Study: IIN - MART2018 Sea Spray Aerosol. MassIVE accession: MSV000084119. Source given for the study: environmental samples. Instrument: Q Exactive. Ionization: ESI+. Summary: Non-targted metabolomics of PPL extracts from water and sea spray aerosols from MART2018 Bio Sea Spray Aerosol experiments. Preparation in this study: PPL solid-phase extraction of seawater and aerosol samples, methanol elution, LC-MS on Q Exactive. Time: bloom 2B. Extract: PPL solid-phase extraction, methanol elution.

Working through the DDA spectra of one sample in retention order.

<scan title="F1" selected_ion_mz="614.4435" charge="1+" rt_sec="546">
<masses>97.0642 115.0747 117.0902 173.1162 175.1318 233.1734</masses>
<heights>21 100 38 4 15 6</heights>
<annotation>"C6H9O+" "C6H11O2+" "C6H13O2+" "C9H17O3+" "C9H19O3+" "C12H25O4+"</annotation>
</scan>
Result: C30H64NO11+; most likely C30H60O11 as [M+NH4]+. No structure assigned. Likely class: Organooxygen compounds. Estimated probability 0.96.
Candidates for C30H60O11 [M+NH4]+, with the chance of each: CC(O)COC(C)COC(C)COC(C)COC(C)COC(C)COC(C)COC(C)COC(C)COCC1CO1 (in silico) 0.14; CC(CO)OCC(C)OCC(C)OCC(C)OCC(C)OCC(C)OCC(C)OCC(C)OCC(C)OCC1CO1 (in silico) 0.03; not listed 0.83

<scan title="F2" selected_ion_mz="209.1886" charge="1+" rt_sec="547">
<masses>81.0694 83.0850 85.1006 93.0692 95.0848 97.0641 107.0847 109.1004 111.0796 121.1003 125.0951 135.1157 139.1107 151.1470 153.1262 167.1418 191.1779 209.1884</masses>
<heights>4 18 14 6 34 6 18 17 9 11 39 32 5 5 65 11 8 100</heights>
<annotation>"C6H9+ (C8H16O lost)" "C6H11+ (C8H14O lost)" "C6H13+ (C8H12O lost)" "C7H9+ (C7H16O lost)" "C7H11+ (C7H14O lost)" "C6H9O+ (C8H16 lost)" "C8H11+ (C6H14O lost)" "C8H13+ (C6H12O lost)" "C7H11O+ (C7H14 lost)" "C9H13+ (C5H12O lost)" "C8H13O+ (C6H12 lost)" "C10H15+ (C4H10O lost)" "C9H15O+ (C5H10 lost)" "C11H19+ (C3H6O lost)" "C10H17O+ (C4H8 lost)" "C11H19O+ (C3H6 lost)" "C14H23+ (H2O lost)" "C14H25O+ precursor"</annotation>
</scan>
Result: The ion is C14H25O+. Estimated probability 1.00.

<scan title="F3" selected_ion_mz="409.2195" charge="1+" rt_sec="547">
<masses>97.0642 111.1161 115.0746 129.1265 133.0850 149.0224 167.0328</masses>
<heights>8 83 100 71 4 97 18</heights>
<annotation>"C6H9O+" "C8H15+" "C6H11O2+" "C8H17O+" "C6H13O3+" "C8H5O3+" "C8H7O4+"</annotation>
</scan>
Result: The ion is C22H33O7+. Estimated probability 0.98.

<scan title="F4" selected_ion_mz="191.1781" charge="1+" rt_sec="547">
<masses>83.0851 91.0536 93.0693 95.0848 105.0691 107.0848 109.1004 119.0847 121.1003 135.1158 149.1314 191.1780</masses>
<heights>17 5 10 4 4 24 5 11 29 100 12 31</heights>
<annotation>"C6H11+ (C8H12 lost)" "C7H7+ (C7H16 lost)" "C7H9+ (C7H14 lost)" "C7H11+ (C7H12 lost)" "C8H9+ (C6H14 lost)" "C8H11+ (C6H12 lost)" "C8H13+ (C6H10 lost)" "C9H11+ (C5H12 lost)" "C9H13+ (C5H10 lost)" "C10H15+ (C4H8 lost)" "C11H17+ (C3H6 lost)" "C14H23+ precursor"</annotation>
</scan>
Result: The ion is C14H23+. Estimated probability 1.00.

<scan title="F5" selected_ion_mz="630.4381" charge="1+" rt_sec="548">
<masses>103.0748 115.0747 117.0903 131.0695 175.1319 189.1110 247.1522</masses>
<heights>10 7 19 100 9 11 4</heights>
<annotation>"C5H11O2+" "C6H11O2+" "C6H13O2+" "C6H11O3+" "C9H19O3+" "C9H17O4+" "C12H23O5+"</annotation>
</scan>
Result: C30H64NO12+; most likely C30H60O12 as [M+NH4]+. No structure assigned. Estimated probability 0.96.
Candidates for C30H60O12 [M+NH4]+, with the chance of each: CC(O)COC(C)COC(C)COC(C)COC(C)COC(C)COC(C)COC(C)COC(C)COC(C)C(=O)O (in silico) 0.09; CC(O)COC(C)COC(C)COC(C)COC(C)COC(C)COC(C)COC(C)COC(C)COCCC(=O)O 0.06; not listed 0.85

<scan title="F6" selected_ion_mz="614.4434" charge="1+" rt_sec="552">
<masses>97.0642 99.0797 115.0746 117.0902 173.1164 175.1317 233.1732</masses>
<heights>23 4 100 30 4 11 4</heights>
<annotation>"C6H9O+" "C6H11O+" "C6H11O2+" "C6H13O2+" "C9H17O3+" "C9H19O3+" "C12H25O4+"</annotation>
</scan>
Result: C30H64NO11+; most likely C30H60O11 as [M+NH4]+. No structure assigned. Likely class: Organooxygen compounds. Estimated probability 0.96.
Candidates for C30H60O11 [M+NH4]+, with the chance of each: CC(O)COC(C)COC(C)COC(C)COC(C)COC(C)COC(C)COC(C)COC(C)COCC1CO1 (in silico) 0.14; CC(CO)OCC(C)OCC(C)OCC(C)OCC(C)OCC(C)OCC(C)OCC(C)OCC(C)OCC1CO1 (in silico) 0.03; not listed 0.83

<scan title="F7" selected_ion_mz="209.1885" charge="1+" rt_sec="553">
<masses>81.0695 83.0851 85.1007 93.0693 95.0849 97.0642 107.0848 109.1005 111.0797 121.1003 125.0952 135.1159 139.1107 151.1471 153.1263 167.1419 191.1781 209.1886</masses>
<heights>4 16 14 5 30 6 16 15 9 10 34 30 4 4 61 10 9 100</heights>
<annotation>"C6H9+ (C8H16O lost)" "C6H11+ (C8H14O lost)" "C6H13+ (C8H12O lost)" "C7H9+ (C7H16O lost)" "C7H11+ (C7H14O lost)" "C6H9O+ (C8H16 lost)" "C8H11+ (C6H14O lost)" "C8H13+ (C6H12O lost)" "C7H11O+ (C7H14 lost)" "C9H13+ (C5H12O lost)" "C8H13O+ (C6H12 lost)" "C10H15+ (C4H10O lost)" "C9H15O+ (C5H10 lost)" "C11H19+ (C3H6O lost)" "C10H17O+ (C4H8 lost)" "C11H19O+ (C3H6 lost)" "C14H23+ (H2O lost)" "C14H25O+ precursor"</annotation>
</scan>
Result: The ion is C14H25O+. Estimated probability 1.00.

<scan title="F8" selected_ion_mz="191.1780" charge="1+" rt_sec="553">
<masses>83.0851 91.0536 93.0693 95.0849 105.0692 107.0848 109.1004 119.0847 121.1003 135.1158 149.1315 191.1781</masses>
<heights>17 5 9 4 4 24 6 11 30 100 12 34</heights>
<annotation>"C6H11+ (C8H12 lost)" "C7H7+ (C7H16 lost)" "C7H9+ (C7H14 lost)" "C7H11+ (C7H12 lost)" "C8H9+ (C6H14 lost)" "C8H11+ (C6H12 lost)" "C8H13+ (C6H10 lost)" "C9H11+ (C5H12 lost)" "C9H13+ (C5H10 lost)" "C10H15+ (C4H8 lost)" "C11H17+ (C3H6 lost)" "C14H23+ precursor"</annotation>
</scan>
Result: The ion is C14H23+. Estimated probability 1.00.

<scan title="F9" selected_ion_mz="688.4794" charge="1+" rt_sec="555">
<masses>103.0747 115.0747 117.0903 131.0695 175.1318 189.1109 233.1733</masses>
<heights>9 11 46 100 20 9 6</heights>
<annotation>"C5H11O2+" "C6H11O2+" "C6H13O2+" "C6H11O3+" "C9H19O3+" "C9H17O4+" "C12H25O4+"</annotation>
</scan>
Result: C33H70NO13+; most likely C33H66O13 as [M+NH4]+. No structure assigned. Estimated probability 0.97.
Candidates for C33H66O13 [M+NH4]+, with the chance of each: CC(O)COC(C)COC(C)COC(C)COC(C)COC(C)COC(C)COC(C)COC(C)COC(C)COC(C)C(=O)O (in silico) 0.12; CC(O)COC(C)COC(C)COC(C)COC(C)COC(C)COC(C)COC(C)COC(C)COC(C)COCCC(=O)O 0.06; not listed 0.82

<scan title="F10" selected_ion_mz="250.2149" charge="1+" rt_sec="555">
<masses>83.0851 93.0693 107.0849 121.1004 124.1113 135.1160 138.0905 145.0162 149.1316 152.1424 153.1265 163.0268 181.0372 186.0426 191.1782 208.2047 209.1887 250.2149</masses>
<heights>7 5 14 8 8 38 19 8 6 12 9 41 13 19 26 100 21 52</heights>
<annotation>"C6H11+ (C10H17NO lost)" "C7H9+ (C9H19NO lost)" "C8H11+ (C8H17NO lost)" "C9H13+ (C7H15NO lost)" "C8H14N+ (C8H14O lost)" "C10H15+ (C6H13NO lost)" "C8H12NO+ (C8H16 lost)" "" "C11H17+ (C5H11NO lost)" "C10H18N+ (C6H10O lost)" "C10H17O+ (C6H11N lost)" "" "" "" "C14H23+ (C2H5NO lost)" "C14H26N+ (C2H2O lost)" "C14H25O+ (C2H3N lost)" "C16H28NO+ precursor"</annotation>
</scan>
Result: The ion is C16H28NO+. Another ion of the same compound would help confirm this. Estimated probability 0.98.

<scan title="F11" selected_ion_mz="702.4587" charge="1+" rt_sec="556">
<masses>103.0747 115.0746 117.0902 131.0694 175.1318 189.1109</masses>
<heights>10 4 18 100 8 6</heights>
<annotation>"C5H11O2+" "C6H11O2+" "C6H13O2+" "C6H11O3+" "C9H19O3+" "C9H17O4+"</annotation>
</scan>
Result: C33H68NO14+; most likely C33H64O14 as [M+NH4]+. No structure assigned. Likely class: Carboxylic acids and derivatives. Estimated probability 0.90.

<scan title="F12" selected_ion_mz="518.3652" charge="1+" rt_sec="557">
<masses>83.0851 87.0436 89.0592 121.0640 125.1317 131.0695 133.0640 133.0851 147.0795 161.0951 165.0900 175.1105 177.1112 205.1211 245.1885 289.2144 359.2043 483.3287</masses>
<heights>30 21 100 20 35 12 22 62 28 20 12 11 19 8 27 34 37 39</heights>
<annotation>"C6H11+" "C4H7O2+" "" "C8H9O+" "C9H17+" "C6H11O3+" "C9H9O+" "" "C10H11O+" "C11H13O+" "C10H13O2+" "C12H15O+" "" "C13H17O2+" "C17H25O+" "" "C18H31O7+ (C9H21NO lost)" "C27H47O7+ (H2O + NH3 lost)"</annotation>
</scan>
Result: C27H52NO8+; most likely C27H48O8 as [M+NH4]+. No structure assigned. Estimated probability 0.98.

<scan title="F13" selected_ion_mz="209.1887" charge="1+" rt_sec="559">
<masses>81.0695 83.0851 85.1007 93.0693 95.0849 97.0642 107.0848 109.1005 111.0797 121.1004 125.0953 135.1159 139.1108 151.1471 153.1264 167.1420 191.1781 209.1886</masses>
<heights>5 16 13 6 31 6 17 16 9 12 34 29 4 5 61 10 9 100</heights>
<annotation>"C6H9+ (C8H16O lost)" "C6H11+ (C8H14O lost)" "C6H13+ (C8H12O lost)" "C7H9+ (C7H16O lost)" "C7H11+ (C7H14O lost)" "C6H9O+ (C8H16 lost)" "C8H11+ (C6H14O lost)" "C8H13+ (C6H12O lost)" "C7H11O+ (C7H14 lost)" "C9H13+ (C5H12O lost)" "C8H13O+ (C6H12 lost)" "C10H15+ (C4H10O lost)" "C9H15O+ (C5H10 lost)" "C11H19+ (C3H6O lost)" "C10H17O+ (C4H8 lost)" "C11H19O+ (C3H6 lost)" "C14H23+ (H2O lost)" "C14H25O+ precursor"</annotation>
</scan>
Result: The ion is C14H25O+. Estimated probability 1.00.

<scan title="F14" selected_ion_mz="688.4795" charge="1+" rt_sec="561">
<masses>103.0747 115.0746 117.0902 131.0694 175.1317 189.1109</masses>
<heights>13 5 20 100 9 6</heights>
<annotation>"C5H11O2+" "C6H11O2+" "C6H13O2+" "C6H11O3+" "C9H19O3+" "C9H17O4+"</annotation>
</scan>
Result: C33H70NO13+; most likely C33H66O13 as [M+NH4]+. No structure assigned. Estimated probability 0.98.
Candidates for C33H66O13 [M+NH4]+, with the chance of each: CC(O)COC(C)COC(C)COC(C)COC(C)COC(C)COC(C)COC(C)COC(C)COC(C)COC(C)C(=O)O (in silico) 0.12; CC(O)COC(C)COC(C)COC(C)COC(C)COC(C)COC(C)COC(C)COC(C)COC(C)COCCC(=O)O 0.06; not listed 0.82

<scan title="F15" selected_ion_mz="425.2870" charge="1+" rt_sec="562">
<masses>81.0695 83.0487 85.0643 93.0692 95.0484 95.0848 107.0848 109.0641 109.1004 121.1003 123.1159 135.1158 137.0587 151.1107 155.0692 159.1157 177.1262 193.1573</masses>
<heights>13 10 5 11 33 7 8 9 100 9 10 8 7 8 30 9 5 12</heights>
<annotation>"C6H9+" "C5H7O+" "C5H9O+" "C7H9+" "C6H7O+" "C7H11+" "C8H11+" "C7H9O+" "C8H13+" "C9H13+" "C9H15+" "C10H15+" "C8H9O2+" "C10H15O+" "C8H11O3+" "C12H15+" "C12H17O+" "C13H21O+"</annotation>
</scan>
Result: The ion is C24H41O6+. Estimated probability 1.00.

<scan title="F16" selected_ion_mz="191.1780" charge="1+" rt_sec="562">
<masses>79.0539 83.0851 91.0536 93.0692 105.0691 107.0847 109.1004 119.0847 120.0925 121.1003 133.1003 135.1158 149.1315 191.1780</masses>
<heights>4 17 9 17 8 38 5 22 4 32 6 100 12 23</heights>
<annotation>"C6H7+ (C8H16 lost)" "C6H11+ (C8H12 lost)" "C7H7+ (C7H16 lost)" "C7H9+ (C7H14 lost)" "C8H9+ (C6H14 lost)" "C8H11+ (C6H12 lost)" "C8H13+ (C6H10 lost)" "C9H11+ (C5H12 lost)" "" "C9H13+ (C5H10 lost)" "C10H13+ (C4H10 lost)" "C10H15+ (C4H8 lost)" "C11H17+ (C3H6 lost)" "C14H23+ precursor"</annotation>
</scan>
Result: The ion is C14H23+. May be an in-source fragment. Estimated probability 1.00.

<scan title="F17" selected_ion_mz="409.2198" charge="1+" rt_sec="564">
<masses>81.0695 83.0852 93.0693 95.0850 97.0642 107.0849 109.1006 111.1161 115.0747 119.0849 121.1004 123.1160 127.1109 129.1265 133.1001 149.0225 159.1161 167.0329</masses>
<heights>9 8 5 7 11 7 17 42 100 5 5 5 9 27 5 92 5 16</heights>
<annotation>"C6H9+" "C6H11+" "C7H9+" "C7H11+" "C6H9O+" "C8H11+" "C8H13+" "C8H15+" "C6H11O2+" "C9H11+" "C9H13+" "C9H15+" "C8H15O+" "C8H17O+" "C10H13+" "C8H5O3+" "C12H15+" "C8H7O4+"</annotation>
</scan>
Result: C22H33O7+; most likely C22H32O7 as [M+H]+. No structure assigned. Estimated probability 0.94.

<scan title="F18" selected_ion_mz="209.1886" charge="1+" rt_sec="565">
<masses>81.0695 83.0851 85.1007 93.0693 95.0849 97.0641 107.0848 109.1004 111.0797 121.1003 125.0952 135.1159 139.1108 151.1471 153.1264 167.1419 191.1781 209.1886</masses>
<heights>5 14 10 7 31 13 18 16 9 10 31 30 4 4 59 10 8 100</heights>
<annotation>"C6H9+ (C8H16O lost)" "C6H11+ (C8H14O lost)" "C6H13+ (C8H12O lost)" "C7H9+ (C7H16O lost)" "C7H11+ (C7H14O lost)" "C6H9O+ (C8H16 lost)" "C8H11+ (C6H14O lost)" "C8H13+ (C6H12O lost)" "C7H11O+ (C7H14 lost)" "C9H13+ (C5H12O lost)" "C8H13O+ (C6H12 lost)" "C10H15+ (C4H10O lost)" "C9H15O+ (C5H10 lost)" "C11H19+ (C3H6O lost)" "C10H17O+ (C4H8 lost)" "C11H19O+ (C3H6 lost)" "C14H23+ (H2O lost)" "C14H25O+ precursor"</annotation>
</scan>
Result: The ion is C14H25O+. Estimated probability 1.00.

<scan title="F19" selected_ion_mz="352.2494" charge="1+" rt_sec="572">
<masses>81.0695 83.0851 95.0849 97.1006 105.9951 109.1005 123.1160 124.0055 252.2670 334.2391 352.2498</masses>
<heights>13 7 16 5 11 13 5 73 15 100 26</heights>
<annotation>"C6H9+" "C6H11+" "C7H11+" "C7H13+" "C2H4NO2S+" "C8H13+" "C9H15+" "C2H6NO3S+" "C17H34N+ (H4O4S lost)" "C17H36NO3S+ (H2O lost)" "C17H38NO4S+ precursor"</annotation>
</scan>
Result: C17H38NO4S+; most likely C17H37NO4S as [M+H]+. No structure assigned. Likely class: Organic sulfonic acids and derivatives. Estimated probability 0.99.
Candidates for C17H37NO4S [M+H]+, with the chance of each: Capnine, CC(C)CCCCCCCCCCCC(O)C(N)CS(=O)(=O)O 0.30; CCCCCCCCCCCCCCC(O)C(N)CS(=O)(=O)O (in silico) 0.08; not listed 0.62

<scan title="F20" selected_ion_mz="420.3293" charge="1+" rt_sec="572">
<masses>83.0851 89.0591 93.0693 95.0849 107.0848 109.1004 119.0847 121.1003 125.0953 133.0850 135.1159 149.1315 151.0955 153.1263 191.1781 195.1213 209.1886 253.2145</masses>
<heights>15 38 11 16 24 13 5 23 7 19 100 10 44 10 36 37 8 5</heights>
<annotation>"C6H11+" "" "C7H9+" "C7H11+" "C8H11+" "C8H13+" "C9H11+" "C9H13+" "C8H13O+" "" "C10H15+" "C11H17+" "C6H15O4+" "C10H17O+" "C14H23+" "C8H19O5+" "C14H25O+" ""</annotation>
</scan>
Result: C22H46NO6+; most likely C22H42O6 as [M+NH4]+. No structure assigned. Estimated probability 0.90.

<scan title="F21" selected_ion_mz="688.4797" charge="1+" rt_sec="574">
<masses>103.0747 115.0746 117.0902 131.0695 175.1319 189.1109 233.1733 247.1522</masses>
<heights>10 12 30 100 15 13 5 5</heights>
<annotation>"C5H11O2+" "C6H11O2+" "C6H13O2+" "C6H11O3+" "C9H19O3+" "C9H17O4+" "C12H25O4+" "C12H23O5+"</annotation>
</scan>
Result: C33H70NO13+; most likely C33H66O13 as [M+NH4]+. No structure assigned. Estimated probability 0.97.
Candidates for C33H66O13 [M+NH4]+, with the chance of each: CC(O)COC(C)COC(C)COC(C)COC(C)COC(C)COC(C)COC(C)COC(C)COC(C)COC(C)C(=O)O (in silico) 0.12; CC(O)COC(C)COC(C)COC(C)COC(C)COC(C)COC(C)COC(C)COC(C)COC(C)COCCC(=O)O 0.06; not listed 0.82

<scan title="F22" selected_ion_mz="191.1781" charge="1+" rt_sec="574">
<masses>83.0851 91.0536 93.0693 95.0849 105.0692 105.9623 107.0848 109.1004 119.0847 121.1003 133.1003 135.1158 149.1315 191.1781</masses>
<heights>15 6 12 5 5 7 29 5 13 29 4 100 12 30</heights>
<annotation>"C6H11+ (C8H12 lost)" "C7H7+ (C7H16 lost)" "C7H9+ (C7H14 lost)" "C7H11+ (C7H12 lost)" "C8H9+ (C6H14 lost)" "" "C8H11+ (C6H12 lost)" "C8H13+ (C6H10 lost)" "C9H11+ (C5H12 lost)" "C9H13+ (C5H10 lost)" "C10H13+ (C4H10 lost)" "C10H15+ (C4H8 lost)" "C11H17+ (C3H6 lost)" "C14H23+ precursor"</annotation>
</scan>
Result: The ion is C14H23+. Estimated probability 1.00.

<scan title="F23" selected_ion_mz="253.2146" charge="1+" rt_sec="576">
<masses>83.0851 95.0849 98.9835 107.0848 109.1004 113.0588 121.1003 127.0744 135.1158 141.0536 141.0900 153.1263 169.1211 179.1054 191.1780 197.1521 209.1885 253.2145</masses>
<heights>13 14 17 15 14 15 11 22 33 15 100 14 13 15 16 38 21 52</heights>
<annotation>"C6H11+ (C10H18O2 lost)" "C7H11+ (C9H18O2 lost)" "" "C8H11+ (C8H18O2 lost)" "C8H13+ (C8H16O2 lost)" "C6H9O2+ (C10H20 lost)" "C9H13+ (C7H16O2 lost)" "C7H11O2+ (C9H18 lost)" "C10H15+ (C6H14O2 lost)" "" "C8H13O2+ (C8H16 lost)" "C10H17O+ (C6H12O lost)" "C10H17O2+ (C6H12 lost)" "" "C14H23+ (C2H6O2 lost)" "C12H21O2+ (C4H8 lost)" "C14H25O+ (C2H4O lost)" "C16H29O2+ precursor"</annotation>
</scan>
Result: The ion is C16H29O2+. Estimated probability 0.98.

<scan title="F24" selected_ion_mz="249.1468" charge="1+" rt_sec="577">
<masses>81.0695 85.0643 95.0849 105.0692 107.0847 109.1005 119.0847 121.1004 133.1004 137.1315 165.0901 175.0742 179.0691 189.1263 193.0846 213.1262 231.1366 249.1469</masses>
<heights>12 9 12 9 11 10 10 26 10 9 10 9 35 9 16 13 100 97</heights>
<annotation>"C6H9+ (C9H12O3 lost)" "C5H9O+ (C10H12O2 lost)" "C7H11+ (C8H10O3 lost)" "C8H9+ (C7H12O3 lost)" "C8H11+ (C7H10O3 lost)" "C8H13+ (C7H8O3 lost)" "C9H11+ (C6H10O3 lost)" "C9H13+ (C6H8O3 lost)" "C10H13+ (C5H8O3 lost)" "C10H17+ (C5H4O3 lost)" "C10H13O2+ (C5H8O lost)" "C11H11O2+ (C4H10O lost)" "C10H11O3+ (C5H10 lost)" "C13H17O+ (C2H4O2 lost)" "C11H13O3+ (C4H8 lost)" "C15H17O+ (2 H2O lost)" "C15H19O2+ (H2O lost)" "C15H21O3+ precursor"</annotation>
</scan>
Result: C15H21O3+; most likely C15H20O3 as [M+H]+. No structure assigned. Estimated probability 0.75.

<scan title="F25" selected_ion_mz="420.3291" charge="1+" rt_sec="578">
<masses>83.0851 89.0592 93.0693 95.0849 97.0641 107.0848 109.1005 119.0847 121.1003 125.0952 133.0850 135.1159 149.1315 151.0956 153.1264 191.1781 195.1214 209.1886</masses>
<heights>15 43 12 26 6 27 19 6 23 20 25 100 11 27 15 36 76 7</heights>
<annotation>"C6H11+" "" "C7H9+" "C7H11+" "C6H9O+" "C8H11+" "C8H13+" "C9H11+" "C9H13+" "C8H13O+" "" "C10H15+" "C11H17+" "C6H15O4+" "C10H17O+" "C14H23+" "C8H19O5+" "C14H25O+"</annotation>
</scan>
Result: C22H46NO6+; most likely C22H42O6 as [M+NH4]+. No structure assigned. Estimated probability 0.90.

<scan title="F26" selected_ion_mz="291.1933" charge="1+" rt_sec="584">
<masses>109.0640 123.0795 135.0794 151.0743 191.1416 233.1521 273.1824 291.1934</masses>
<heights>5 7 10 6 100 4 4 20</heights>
<annotation>"C7H9O+ (C11H18O2 lost)" "C8H11O+ (C10H16O2 lost)" "C9H11O+ (C9H16O2 lost)" "C9H11O2+ (C9H16O lost)" "C13H19O+ (C5H8O2 lost)" "C15H21O2+ (C3H6O lost)" "C18H25O2+ (H2O lost)" "C18H27O3+ precursor"</annotation>
</scan>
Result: The ion is C18H27O3+. Estimated probability 1.00.

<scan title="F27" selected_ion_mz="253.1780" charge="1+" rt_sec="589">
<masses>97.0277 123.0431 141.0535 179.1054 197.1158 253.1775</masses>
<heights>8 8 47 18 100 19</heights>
<annotation>"C5H5O2+ (C10H20O lost)" "C7H7O2+ (C8H18O lost)" "C7H9O3+ (C8H16 lost)" "C11H15O2+ (C4H10O lost)" "C11H17O3+ (C4H8 lost)" "C15H25O3+ precursor"</annotation>
</scan>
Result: C15H25O3+; most likely C15H24O3 as [M+H]+. No structure assigned. Estimated probability 0.94.
Candidates for C15H24O3 [M+H]+, with the chance of each: 5,7-ditert-butyl-8-oxabicyclo[3.2.1]octane-3,6-dione, CC(C)(C)C1C(=O)C2(C(C)(C)C)CC(=O)CC1O2 0.09; CC(C)(C)CC(=O)C=CC=CC(=O)OC(C)(C)C (in silico) 0.04; not listed 0.87

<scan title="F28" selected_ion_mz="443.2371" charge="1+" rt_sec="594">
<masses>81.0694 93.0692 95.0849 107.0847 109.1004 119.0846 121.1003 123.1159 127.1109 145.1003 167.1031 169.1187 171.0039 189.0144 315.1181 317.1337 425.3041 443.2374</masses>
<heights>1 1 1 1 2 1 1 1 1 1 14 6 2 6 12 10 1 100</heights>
<annotation>"C6H9+" "C7H9+" "C7H11+" "C8H11+" "C8H13+" "C9H11+" "C9H13+" "C9H15+" "C8H15O+" "C11H13+" "C8H16NaO2+" "C8H18NaO2+" "" "C8H6NaO4+" "C16H20NaO5+ (C8H16O lost)" "C16H22NaO5+ (C8H14O lost)" "" "C24H36NaO6+ precursor"</annotation>
</scan>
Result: C24H36NaO6+; most likely C24H36O6 as [M+Na]+. No structure assigned. Estimated probability 0.99.

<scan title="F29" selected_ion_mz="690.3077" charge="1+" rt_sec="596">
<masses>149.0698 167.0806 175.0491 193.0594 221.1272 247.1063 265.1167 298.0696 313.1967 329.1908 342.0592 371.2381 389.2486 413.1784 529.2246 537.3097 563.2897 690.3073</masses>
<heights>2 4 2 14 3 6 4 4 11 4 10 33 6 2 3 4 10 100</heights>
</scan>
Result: No confident match or formula.
